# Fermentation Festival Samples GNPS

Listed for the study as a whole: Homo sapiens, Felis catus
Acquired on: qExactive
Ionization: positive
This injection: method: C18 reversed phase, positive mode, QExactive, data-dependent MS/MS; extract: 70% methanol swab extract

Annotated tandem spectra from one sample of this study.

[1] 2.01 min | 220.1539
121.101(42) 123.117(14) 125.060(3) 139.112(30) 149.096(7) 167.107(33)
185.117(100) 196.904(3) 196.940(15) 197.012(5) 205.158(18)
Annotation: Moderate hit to Sebacic acid, C(CCCCCCCC(=O)O)C(=O)O; C10H18O4 as [M+NH4]+. The formula is firmer than the structure. Belongs to Lipids and lipid-like molecules / Fatty Acyls.
Annotated peaks: 185.117 C10H17O3+ loss of H2O + NH3 | 167.107 C10H15O2+ loss of 2 H2O + NH3 | 149.096 C10H13O+ loss of H9NO3 | 139.112 C9H15O+ loss of CH7NO3

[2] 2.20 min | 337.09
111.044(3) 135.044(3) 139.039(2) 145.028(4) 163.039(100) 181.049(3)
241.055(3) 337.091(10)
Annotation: C16H18O9, seen as [M+H-H2O]+. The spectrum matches Chlorogenic Acid, C1(O)C(O)CC(O)(C(=O)O)CC1OC(=O)C=Cc1ccc(O)c(O)c1 (MSI level 2). Compound class: Organic oxygen compounds > Organooxygen compounds.
Annotated peaks: 337.091 C16H17O8+ (precursor) | 181.049 C9H9O4+ (*OC(=O)C=Cc1ccc(O)c(O)c1) | 163.039 C9H7O3+ caffeoyl acylium | 145.028 C9H5O2+ loss of C7H12O6 | 139.039 C7H7O3+ loss of C9H10O5 | 135.044 C8H7O2+ (*C=Cc1ccc(O)c(O)c1) | 111.044 C6H7O2+ (*c1ccc(O)c(O)c1)

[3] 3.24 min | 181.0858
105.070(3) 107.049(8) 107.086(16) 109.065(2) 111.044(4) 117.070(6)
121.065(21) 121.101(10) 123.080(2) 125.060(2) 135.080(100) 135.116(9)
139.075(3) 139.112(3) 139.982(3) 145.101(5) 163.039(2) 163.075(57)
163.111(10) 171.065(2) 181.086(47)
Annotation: Level 3: C10H12O3 | [M+H]+ | 1-acetyl-2,4-dimethoxybenzene or isomer | COc1ccc(C(C)=O)c(OC)c1. Compound class: Organooxygen compounds.
Annotated peaks: 181.086 C10H13O3+ (precursor) | 163.075 C10H11O2+ loss of H2O | 139.075 C8H11O2+ loss of C2H2O | 135.080 C9H11O+ loss of CH2O2 | 121.065 C8H9O+ loss of C2H4O2 | 107.049 C7H7O+ loss of C3H6O2 | 105.070 C8H9+ loss of C2H4O3
